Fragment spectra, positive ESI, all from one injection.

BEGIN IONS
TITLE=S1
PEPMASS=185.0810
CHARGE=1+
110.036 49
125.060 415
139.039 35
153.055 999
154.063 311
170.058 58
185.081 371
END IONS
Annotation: [M+H]+, C9H12O4, c1(OC)c(OC)cc(O)cc1OC, 3,4,5-Trimethoxyphenol [level 2]. tR 101 s.

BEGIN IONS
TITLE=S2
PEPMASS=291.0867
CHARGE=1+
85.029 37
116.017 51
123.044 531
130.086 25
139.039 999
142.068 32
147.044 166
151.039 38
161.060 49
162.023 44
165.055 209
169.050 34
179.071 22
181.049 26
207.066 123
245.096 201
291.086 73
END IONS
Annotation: [M+H]+, C15H14O6, Oc1cc(O)c2c(c1)OC(c1ccc(O)c(O)c1)C(O)C2, epicatechin [level 2] The spectrum does not separate it from 3`,4,4`,5,7-Pentahydroxyflavan (Oc1cc(O)c2c(c1)OC(c1ccc(O)c(O)c1)CC2O). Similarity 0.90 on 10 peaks. tR 103 s.

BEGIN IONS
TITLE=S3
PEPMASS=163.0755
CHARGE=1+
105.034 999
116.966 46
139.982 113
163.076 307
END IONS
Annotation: Ion formula C10H11O2+; adduct and structure open. tR 107 s.
Possible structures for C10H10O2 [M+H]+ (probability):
0.40 Allyl benzoate, C=CCOC(=O)c1ccccc1
0.17 Benzoylacetone, CC(=O)CC(=O)c1ccccc1
0.43 none of these

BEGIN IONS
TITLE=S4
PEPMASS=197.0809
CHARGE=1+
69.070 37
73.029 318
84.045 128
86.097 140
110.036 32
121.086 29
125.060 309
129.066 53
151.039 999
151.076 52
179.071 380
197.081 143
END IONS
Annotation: Ion C10H13O4+; neutral C10H12O4, RDBE 5; structure open. tR 108 s.

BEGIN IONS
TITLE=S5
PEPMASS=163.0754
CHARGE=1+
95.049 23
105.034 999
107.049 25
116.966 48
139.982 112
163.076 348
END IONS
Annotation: Ion formula C10H11O2+; adduct and structure open. tR 123 s.
Possible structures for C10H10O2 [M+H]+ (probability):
0.40 Allyl benzoate, C=CCOC(=O)c1ccccc1
0.17 Benzoylacetone, CC(=O)CC(=O)c1ccccc1
0.43 none of these

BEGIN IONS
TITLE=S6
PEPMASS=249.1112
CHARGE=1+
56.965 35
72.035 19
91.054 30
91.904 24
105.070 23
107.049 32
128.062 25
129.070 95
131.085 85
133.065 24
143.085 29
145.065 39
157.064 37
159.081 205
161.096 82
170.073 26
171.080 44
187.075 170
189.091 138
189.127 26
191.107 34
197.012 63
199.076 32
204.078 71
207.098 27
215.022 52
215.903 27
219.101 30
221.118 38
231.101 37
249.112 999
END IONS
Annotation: Ion formula C14H17O4+; adduct and structure open. tR 136 s.

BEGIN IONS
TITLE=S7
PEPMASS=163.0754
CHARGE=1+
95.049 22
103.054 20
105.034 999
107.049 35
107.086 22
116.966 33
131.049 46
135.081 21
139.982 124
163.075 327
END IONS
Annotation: Ion formula C10H11O2+; adduct and structure open. Possibly formed in the source. tR 141 s.

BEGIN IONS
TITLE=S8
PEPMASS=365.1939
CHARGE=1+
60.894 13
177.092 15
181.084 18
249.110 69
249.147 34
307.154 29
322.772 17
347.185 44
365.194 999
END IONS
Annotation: Ion C18H30NaO6+, likely [M+Na]+ of C18H30O6; structure open. tR 195 s.

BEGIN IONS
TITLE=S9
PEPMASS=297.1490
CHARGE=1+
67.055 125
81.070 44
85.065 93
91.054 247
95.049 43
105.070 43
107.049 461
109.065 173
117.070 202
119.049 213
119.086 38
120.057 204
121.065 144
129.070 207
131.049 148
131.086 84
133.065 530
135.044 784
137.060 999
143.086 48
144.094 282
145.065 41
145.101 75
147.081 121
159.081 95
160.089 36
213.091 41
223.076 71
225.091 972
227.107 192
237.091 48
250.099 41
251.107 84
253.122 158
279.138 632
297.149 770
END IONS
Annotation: Ion formula C19H21O3+; adduct and structure open. tR 203 s.

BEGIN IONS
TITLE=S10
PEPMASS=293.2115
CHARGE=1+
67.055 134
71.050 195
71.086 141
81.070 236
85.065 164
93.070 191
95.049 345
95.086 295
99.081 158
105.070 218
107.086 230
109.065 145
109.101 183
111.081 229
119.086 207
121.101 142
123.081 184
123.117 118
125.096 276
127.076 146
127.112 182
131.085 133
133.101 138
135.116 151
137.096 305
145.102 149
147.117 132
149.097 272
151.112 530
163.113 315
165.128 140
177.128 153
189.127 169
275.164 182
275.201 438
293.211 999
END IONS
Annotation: Ion formula C18H29O3+; adduct and structure open. tR 205 s.

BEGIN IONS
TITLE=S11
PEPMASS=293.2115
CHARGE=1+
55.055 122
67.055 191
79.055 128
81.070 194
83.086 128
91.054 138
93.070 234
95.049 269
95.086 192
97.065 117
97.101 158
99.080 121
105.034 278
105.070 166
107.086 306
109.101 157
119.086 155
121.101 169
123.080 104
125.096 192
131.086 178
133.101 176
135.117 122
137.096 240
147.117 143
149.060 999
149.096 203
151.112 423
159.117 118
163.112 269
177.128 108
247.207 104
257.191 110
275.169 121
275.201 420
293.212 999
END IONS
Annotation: Ion formula C18H29O3+; adduct and structure open. tR 221 s.

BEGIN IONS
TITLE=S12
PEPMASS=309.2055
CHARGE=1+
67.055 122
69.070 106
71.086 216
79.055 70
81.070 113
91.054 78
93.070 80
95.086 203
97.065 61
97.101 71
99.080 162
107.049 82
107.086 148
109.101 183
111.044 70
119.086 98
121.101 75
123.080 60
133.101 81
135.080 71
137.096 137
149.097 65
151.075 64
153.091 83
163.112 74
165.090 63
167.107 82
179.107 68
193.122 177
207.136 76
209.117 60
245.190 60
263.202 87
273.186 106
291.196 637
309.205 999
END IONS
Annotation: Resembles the [M+H-2H2O]+ spectrum of FA 18:2;O3 (m/z 293.2111); the precursor differs by +O. Ion formula C18H29O4+. The formula is firmer than the structure. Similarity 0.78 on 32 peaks. tR 240 s.

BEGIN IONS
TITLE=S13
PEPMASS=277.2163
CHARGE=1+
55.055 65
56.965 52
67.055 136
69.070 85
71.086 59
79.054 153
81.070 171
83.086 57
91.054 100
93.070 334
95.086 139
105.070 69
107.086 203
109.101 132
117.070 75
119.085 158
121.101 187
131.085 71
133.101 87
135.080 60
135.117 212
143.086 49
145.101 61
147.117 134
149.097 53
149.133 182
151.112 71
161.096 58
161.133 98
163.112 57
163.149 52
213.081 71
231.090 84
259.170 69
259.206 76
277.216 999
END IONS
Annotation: Ion formula C18H29O2+; adduct and structure open. tR 244 s.

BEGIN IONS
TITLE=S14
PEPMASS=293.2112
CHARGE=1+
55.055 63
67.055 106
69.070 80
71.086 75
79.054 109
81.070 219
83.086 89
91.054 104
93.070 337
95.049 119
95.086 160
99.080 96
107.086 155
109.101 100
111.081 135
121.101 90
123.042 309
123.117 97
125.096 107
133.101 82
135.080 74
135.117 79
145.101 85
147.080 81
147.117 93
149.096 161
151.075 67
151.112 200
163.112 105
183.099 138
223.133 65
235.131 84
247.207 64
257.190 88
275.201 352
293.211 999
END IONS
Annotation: Ion formula C18H29O3+; adduct and structure open. tR 260 s.

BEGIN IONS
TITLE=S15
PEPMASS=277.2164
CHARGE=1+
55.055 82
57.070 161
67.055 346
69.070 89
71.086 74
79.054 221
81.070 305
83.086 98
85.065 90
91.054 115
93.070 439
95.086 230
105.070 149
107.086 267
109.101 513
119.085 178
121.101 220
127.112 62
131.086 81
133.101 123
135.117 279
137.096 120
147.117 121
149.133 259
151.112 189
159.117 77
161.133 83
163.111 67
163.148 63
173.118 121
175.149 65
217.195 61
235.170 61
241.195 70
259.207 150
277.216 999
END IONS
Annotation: Ion formula C18H29O2+; adduct and structure open. tR 273 s.

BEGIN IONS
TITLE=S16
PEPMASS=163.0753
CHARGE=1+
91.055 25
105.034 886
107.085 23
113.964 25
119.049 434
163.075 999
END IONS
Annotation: Ion formula C10H11O2+; adduct and structure open. tR 308 s.

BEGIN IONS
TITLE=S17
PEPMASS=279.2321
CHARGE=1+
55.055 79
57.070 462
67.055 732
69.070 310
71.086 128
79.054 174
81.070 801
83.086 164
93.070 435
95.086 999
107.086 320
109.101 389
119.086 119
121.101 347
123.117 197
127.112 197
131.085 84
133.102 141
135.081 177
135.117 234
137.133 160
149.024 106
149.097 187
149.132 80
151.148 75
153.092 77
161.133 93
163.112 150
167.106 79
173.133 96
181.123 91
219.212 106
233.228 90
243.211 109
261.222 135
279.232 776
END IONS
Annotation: Ion formula C18H31O2+; adduct and structure open. Likely class: Fatty Acyls. tR 320 s.

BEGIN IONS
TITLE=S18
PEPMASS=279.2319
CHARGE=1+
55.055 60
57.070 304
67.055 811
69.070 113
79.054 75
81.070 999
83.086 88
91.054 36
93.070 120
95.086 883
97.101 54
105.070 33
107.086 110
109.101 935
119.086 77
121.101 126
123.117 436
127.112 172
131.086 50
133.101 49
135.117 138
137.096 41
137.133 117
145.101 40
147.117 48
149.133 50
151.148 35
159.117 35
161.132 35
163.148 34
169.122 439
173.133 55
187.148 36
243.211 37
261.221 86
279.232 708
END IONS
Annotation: Ion formula C18H31O2+; adduct and structure open. Likely class: Fatty Acyls. tR 338 s.

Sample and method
Species: Homo sapiens
MS platform: Q Exactive
Clinical group: Staphylococcus aureus device infection
Treatment: bacteriophage therapy with antibiotics
Material: skin swab
Time: day 3
Extract: ethanol-water (1:1)
Method: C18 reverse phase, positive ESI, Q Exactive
Title: Bacteriophage
